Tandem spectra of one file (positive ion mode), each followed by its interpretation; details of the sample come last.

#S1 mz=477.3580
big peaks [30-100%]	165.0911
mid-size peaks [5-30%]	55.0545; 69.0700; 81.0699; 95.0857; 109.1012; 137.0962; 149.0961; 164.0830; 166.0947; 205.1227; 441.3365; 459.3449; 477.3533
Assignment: Ion formula C29H49O5+; adduct and structure open. Elutes at 8.6 min.
Peak assignments: 55.0545: C4H7+; 69.0700: C5H9+; 81.0699: C6H9+; 95.0857: C7H11+; 109.1012: C8H13+; 137.0962: C9H13O+; 149.0961: C10H13O+; 165.0911: C10H13O2+; 205.1227: C13H17O2+; 441.3365: C29H45O3+ loss of 2 H2O; 459.3449: C29H47O4+ loss of H2O; 477.3533: C29H49O5+ (precursor)

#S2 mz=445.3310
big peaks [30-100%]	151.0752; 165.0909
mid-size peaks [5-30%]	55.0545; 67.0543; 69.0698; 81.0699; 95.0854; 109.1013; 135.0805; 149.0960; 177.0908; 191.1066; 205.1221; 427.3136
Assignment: Ion formula C28H45O4+; adduct and structure open. Likely class: Prenol lipids. Elutes at 8.4 min.
Peak assignments: 55.0545: C4H7+; 67.0543: C5H7+; 69.0698: C5H9+; 81.0699: C6H9+; 95.0854: C7H11+; 109.1013: C8H13+; 135.0805: C9H11O+; 149.0960: C10H13O+; 151.0752: C9H11O2+; 165.0909: C10H13O2+; 177.0908: C11H13O2+; 191.1066: C12H15O2+; 205.1221: C13H17O2+

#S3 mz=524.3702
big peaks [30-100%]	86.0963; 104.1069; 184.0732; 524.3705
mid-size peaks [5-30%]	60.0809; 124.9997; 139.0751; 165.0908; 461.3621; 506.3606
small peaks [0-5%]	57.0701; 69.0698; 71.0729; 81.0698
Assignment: Level 3: LPC 18:0 | C26H54NO7P | [M+H]+. Elutes at 8.3 min.
Peak assignments: 57.0701: C4H9+; 60.0809: C3H10N+; 69.0698: C5H9+; 81.0698: C6H9+; 86.0963: C5H12N+; 104.1069: C5H14NO+; 124.9997: C2H6O4P+; 139.0751: C8H11O2+; 165.0908: C10H13O2+; 184.0732: C5H15NO4P+; 506.3606: C26H53NO6P+ loss of H2O; 524.3705: C26H55NO7P+ (precursor)

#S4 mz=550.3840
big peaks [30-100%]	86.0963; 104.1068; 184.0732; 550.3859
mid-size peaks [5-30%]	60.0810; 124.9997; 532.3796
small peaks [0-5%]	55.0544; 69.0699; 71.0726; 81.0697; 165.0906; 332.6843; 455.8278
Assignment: Ion formula C28H57NO7P+; adduct and structure open. Elutes at 8.4 min.
Peak assignments: 55.0544: C4H7+; 60.0810: C3H10N+; 69.0699: C5H9+; 81.0697: C6H9+; 86.0963: C5H12N+; 104.1068: C5H14NO+; 124.9997: C2H6O4P+; 165.0906: C10H13O2+; 184.0732: C5H15NO4P+; 532.3796: C28H55NO6P+ loss of H2O; 550.3859: C28H57NO7P+ (precursor)

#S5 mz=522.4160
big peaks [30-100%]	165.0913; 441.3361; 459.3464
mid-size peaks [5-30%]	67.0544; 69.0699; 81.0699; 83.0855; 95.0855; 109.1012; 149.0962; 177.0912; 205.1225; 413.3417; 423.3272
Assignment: C31H56NO5+; most likely C31H52O5 as [M+NH4]+. No structure assigned. Likely class: Prenol lipids. Elutes at 8.7 min.
Peak assignments: 67.0544: C5H7+; 69.0699: C5H9+; 81.0699: C6H9+; 83.0855: C6H11+; 95.0855: C7H11+; 109.1012: C8H13+; 149.0962: C10H13O+; 165.0913: C10H13O2+; 177.0912: C11H13O2+; 205.1225: C13H17O2+; 413.3417: C28H45O2+ loss of C3H11NO3; 423.3272: C29H43O2+ loss of C2H13NO3; 441.3361: C29H45O3+ loss of C2H11NO2; 459.3464: C29H47O4+ loss of C2H9NO

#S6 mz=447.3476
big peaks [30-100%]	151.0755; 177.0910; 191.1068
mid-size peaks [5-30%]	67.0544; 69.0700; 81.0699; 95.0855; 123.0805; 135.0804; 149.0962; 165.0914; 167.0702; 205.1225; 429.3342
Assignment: Ion formula C28H47O4+; adduct and structure open. Elutes at 8.5 min.
Peak assignments: 67.0544: C5H7+; 69.0700: C5H9+; 81.0699: C6H9+; 95.0855: C7H11+; 123.0805: C8H11O+; 135.0804: C9H11O+; 149.0962: C10H13O+; 151.0755: C9H11O2+; 165.0914: C10H13O2+; 167.0702: C9H11O3+; 177.0910: C11H13O2+; 191.1068: C12H15O2+; 205.1225: C13H17O2+; 429.3342: C28H45O3+ loss of H2O

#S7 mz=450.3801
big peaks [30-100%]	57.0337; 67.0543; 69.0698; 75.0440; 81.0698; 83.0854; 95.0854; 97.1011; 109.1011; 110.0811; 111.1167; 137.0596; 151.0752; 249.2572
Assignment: C24H52NO6+; most likely C24H48O6 as [M+NH4]+. No structure assigned. Elutes at 8.3 min.
Peak assignments: 57.0337: C3H5O+; 67.0543: C5H7+; 69.0698: C5H9+; 75.0440: C3H7O2+; 81.0698: C6H9+; 83.0854: C6H11+; 95.0854: C7H11+; 97.1011: C7H13+; 109.1011: C8H13+; 111.1167: C8H15+; 137.0596: C8H9O2+; 151.0752: C9H11O2+

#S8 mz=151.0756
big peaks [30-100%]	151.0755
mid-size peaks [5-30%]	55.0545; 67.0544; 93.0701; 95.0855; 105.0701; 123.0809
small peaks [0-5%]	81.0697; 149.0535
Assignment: Ion formula C9H11O2+; adduct and structure open. Possibly formed in the source. Co-elutes with S6, which gives this ion as a fragment: possibly formed in the source. Elutes at 8.4 min.
Peak assignments: 55.0545: C4H7+ loss of C5H4O2; 67.0544: C5H7+ loss of C4H4O2; 81.0697: C6H9+ loss of C3H2O2; 93.0701: C7H9+ loss of C2H2O2; 95.0855: C7H11+ loss of C2O2; 105.0701: C8H9+ loss of CH2O2; 123.0809: C8H11O+ loss of CO; 151.0755: C9H11O2+ (precursor)

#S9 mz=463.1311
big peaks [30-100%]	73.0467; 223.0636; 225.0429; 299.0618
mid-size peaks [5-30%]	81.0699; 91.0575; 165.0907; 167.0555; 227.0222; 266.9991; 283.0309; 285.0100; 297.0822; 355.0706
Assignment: Ion formula C23H22F3N2O3S+; adduct and structure open. Elutes at 8.4 min.
Peak assignments: 81.0699: C6H9+; 91.0575: C4H11S+; 165.0907: C10H13O2+

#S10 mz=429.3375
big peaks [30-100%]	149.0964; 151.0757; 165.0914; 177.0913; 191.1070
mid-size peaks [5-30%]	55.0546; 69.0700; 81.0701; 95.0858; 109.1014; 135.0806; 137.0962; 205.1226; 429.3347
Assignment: Ion formula C28H45O3+; adduct and structure open. Elutes at 8.5 min.
Peak assignments: 55.0546: C4H7+; 69.0700: C5H9+; 81.0701: C6H9+; 95.0858: C7H11+; 109.1014: C8H13+; 135.0806: C9H11O+; 137.0962: C9H13O+; 149.0964: C10H13O+; 151.0757: C9H11O2+; 165.0914: C10H13O2+; 177.0913: C11H13O2+; 191.1070: C12H15O2+; 205.1226: C13H17O2+; 429.3347: C28H45O3+ (precursor)

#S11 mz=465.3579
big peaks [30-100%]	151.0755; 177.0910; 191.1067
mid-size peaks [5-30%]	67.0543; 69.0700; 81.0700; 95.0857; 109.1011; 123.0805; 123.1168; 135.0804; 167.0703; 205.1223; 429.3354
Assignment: C28H49O5+; most likely C28H48O5 as [M+H]+. No structure assigned. Elutes at 8.5 min.
Possible structures for C28H48O5 [M+H]+ (probability): Cc1c(O)cc2c(c1C)OC(C)(CCCC(C)CCCC(C)(O)CCC(O)C(C)(C)O)CC2 (in silico) (13%); Cc1cc(O)c(C)c(CCC(C)(O)CCCC(C)CCCC(C)CCCC(C)C(=O)O)c1O (in silico) (4%); not listed (83%)
Peak assignments: 67.0543: C5H7+; 69.0700: C5H9+; 81.0700: C6H9+; 95.0857: C7H11+; 109.1011: C8H13+; 123.0805: C8H11O+; 123.1168: C9H15+; 135.0804: C9H11O+; 151.0755: C9H11O2+; 167.0703: C9H11O3+; 177.0910: C11H13O2+; 191.1067: C12H15O2+; 205.1223: C13H17O2+; 429.3354: C28H45O3+ loss of 2 H2O

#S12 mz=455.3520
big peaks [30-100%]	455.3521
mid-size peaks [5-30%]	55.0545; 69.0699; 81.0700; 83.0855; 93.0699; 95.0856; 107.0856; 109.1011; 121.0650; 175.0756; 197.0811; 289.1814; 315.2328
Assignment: Ion formula C30H47O3+; adduct and structure open. Elutes at 8.5 min.
Peak assignments: 55.0545: C4H7+; 69.0699: C5H9+; 81.0700: C6H9+; 83.0855: C6H11+; 93.0699: C7H9+; 95.0856: C7H11+; 107.0856: C8H11+; 109.1011: C8H13+; 121.0650: C8H9O+; 175.0756: C11H11O2+; 289.1814: C18H25O3+ loss of C12H22; 315.2328: C21H31O2+ loss of C9H16O; 455.3521: C30H47O3+ (precursor)

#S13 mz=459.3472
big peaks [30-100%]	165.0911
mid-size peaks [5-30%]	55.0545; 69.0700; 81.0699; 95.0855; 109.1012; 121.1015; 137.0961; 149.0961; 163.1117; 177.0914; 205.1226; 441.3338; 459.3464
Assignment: Ion formula C29H47O4+; adduct and structure open. Likely class: Prenol lipids. Elutes at 8.6 min.
Peak assignments: 55.0545: C4H7+; 69.0700: C5H9+; 81.0699: C6H9+; 95.0855: C7H11+; 109.1012: C8H13+; 121.1015: C9H13+; 137.0961: C9H13O+; 149.0961: C10H13O+; 163.1117: C11H15O+; 165.0911: C10H13O2+; 177.0914: C11H13O2+; 205.1226: C13H17O2+; 441.3338: C29H45O3+ loss of H2O; 459.3464: C29H47O4+ (precursor)

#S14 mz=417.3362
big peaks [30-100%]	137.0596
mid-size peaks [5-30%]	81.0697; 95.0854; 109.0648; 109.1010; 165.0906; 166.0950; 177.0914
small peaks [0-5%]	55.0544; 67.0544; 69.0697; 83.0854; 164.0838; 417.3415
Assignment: Ion formula C27H45O3+; adduct and structure open. Elutes at 8.3 min.
Peak assignments: 55.0544: C4H7+; 67.0544: C5H7+; 69.0697: C5H9+; 81.0697: C6H9+; 83.0854: C6H11+; 95.0854: C7H11+; 109.0648: C7H9O+; 109.1010: C8H13+; 137.0596: C8H9O2+; 165.0906: C10H13O2+; 177.0914: C11H13O2+; 417.3415: C27H45O3+ (precursor)

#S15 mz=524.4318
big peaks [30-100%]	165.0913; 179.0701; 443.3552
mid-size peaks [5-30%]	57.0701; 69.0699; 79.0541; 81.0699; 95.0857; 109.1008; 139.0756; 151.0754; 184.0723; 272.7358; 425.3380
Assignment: Ion formula C31H58NO5+; adduct and structure open. Elutes at 8.6 min.
Peak assignments: 57.0701: C4H9+; 69.0699: C5H9+; 79.0541: C6H7+; 81.0699: C6H9+; 95.0857: C7H11+; 109.1008: C8H13+; 139.0756: C8H11O2+; 151.0754: C9H11O2+; 165.0913: C10H13O2+; 179.0701: C10H11O3+; 443.3552: C29H47O3+ loss of C2H11NO2

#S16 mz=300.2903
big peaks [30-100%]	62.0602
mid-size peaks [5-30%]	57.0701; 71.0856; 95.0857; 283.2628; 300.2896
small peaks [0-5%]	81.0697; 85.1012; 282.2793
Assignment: Neutral formula C18H37NO2 ([M+H]+); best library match Palmitoylethanolamide, SMILES CCCCCCCCCCCCCCCC(=O)NCCO. Shorthand NAE 16:0. Branching and double-bond position are not determined by this spectrum. Elutes at 8.5 min.
Peak assignments: 57.0701: C4H9+; 62.0602: C2H8NO+; 71.0856: C5H11+; 81.0697: C6H9+; 85.1012: C6H13+; 95.0857: C7H11+; 282.2793: C18H36NO+ loss of H2O; 283.2628: C18H35O2+ loss of NH3; 300.2896: C18H38NO2+ (precursor)

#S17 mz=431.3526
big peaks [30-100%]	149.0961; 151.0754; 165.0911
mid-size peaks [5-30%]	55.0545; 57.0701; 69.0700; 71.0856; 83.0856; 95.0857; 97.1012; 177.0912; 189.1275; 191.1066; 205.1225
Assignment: Ion formula C28H47O3+; adduct and structure open. Likely class: Prenol lipids. Elutes at 8.6 min.
Peak assignments: 55.0545: C4H7+; 57.0701: C4H9+; 69.0700: C5H9+; 71.0856: C5H11+; 83.0856: C6H11+; 95.0857: C7H11+; 97.1012: C7H13+; 149.0961: C10H13O+; 151.0754: C9H11O2+; 165.0911: C10H13O2+; 177.0912: C11H13O2+; 189.1275: C13H17O+; 191.1066: C12H15O2+; 205.1225: C13H17O2+

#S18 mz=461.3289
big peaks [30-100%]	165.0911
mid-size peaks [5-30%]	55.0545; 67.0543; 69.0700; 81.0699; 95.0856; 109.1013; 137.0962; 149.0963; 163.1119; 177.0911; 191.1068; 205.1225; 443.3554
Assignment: Ion formula C28H45O5+; adduct and structure open. Elutes at 8.7 min.
Possible structures for C28H44O5 [M+H]+ (probability): Cc1c(C)c2c(c(C)c1OC(=O)CCC(=O)O)CCC(C)(CCCC(C)CCCC(C)C)O2 (10%); Cc1c(C)c2c(c(C)c1O)CCC(C)(CCCC(C)CCCC(C)CCCC(=O)C(=O)O)O2 (in silico) (4%); Cc1c(C)c(C(CC(=O)O)C(=O)O)c(C)c2c1OC(C)(CCCC(C)CCCC(C)C)CC2 (4%); not listed (82%)
Peak assignments: 55.0545: C4H7+; 67.0543: C5H7+; 69.0700: C5H9+; 81.0699: C6H9+; 95.0856: C7H11+; 109.1013: C8H13+; 137.0962: C9H13O+; 149.0963: C10H13O+; 163.1119: C11H15O+; 165.0911: C10H13O2+; 177.0911: C11H13O2+; 191.1068: C12H15O2+; 205.1225: C13H17O2+

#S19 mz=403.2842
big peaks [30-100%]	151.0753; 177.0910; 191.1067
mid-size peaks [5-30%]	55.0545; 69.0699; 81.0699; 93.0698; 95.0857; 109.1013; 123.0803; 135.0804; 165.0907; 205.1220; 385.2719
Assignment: Ion formula C25H39O4+; adduct and structure open. Elutes at 8.2 min.
Peak assignments: 55.0545: C4H7+; 69.0699: C5H9+; 81.0699: C6H9+; 93.0698: C7H9+; 95.0857: C7H11+; 109.1013: C8H13+; 123.0803: C8H11O+; 135.0804: C9H11O+; 151.0753: C9H11O2+; 165.0907: C10H13O2+; 177.0910: C11H13O2+; 191.1067: C12H15O2+; 205.1220: C13H17O2+ loss of C12H22O2; 385.2719: C25H37O3+ loss of H2O

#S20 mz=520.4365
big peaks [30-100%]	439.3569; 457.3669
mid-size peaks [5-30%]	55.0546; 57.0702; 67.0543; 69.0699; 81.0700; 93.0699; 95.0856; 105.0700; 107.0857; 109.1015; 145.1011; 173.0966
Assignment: C32H58NO4+; most likely C32H54O4 as [M+NH4]+. No structure assigned. Elutes at 8.6 min.
Possible structures for C32H54O4 [M+NH4]+ (probability): diethyl 3,5-didecylbenzene-1,2-dicarboxylate, CCCCCCCCCCc1cc(CCCCCCCCCC)c(C(=O)OCC)c(C(=O)OCC)c1 (14%); not listed (86%)
Peak assignments: 55.0546: C4H7+; 57.0702: C4H9+; 67.0543: C5H7+; 69.0699: C5H9+; 81.0700: C6H9+; 93.0699: C7H9+; 95.0856: C7H11+; 105.0700: C8H9+; 107.0857: C8H11+; 109.1015: C8H13+; 145.1011: C11H13+; 173.0966: C12H13O+; 439.3569: C30H47O2+ loss of C2H11NO2; 457.3669: C30H49O3+ loss of C2H9NO

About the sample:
Source: Mus musculus
MS platform: Q Exactive
Study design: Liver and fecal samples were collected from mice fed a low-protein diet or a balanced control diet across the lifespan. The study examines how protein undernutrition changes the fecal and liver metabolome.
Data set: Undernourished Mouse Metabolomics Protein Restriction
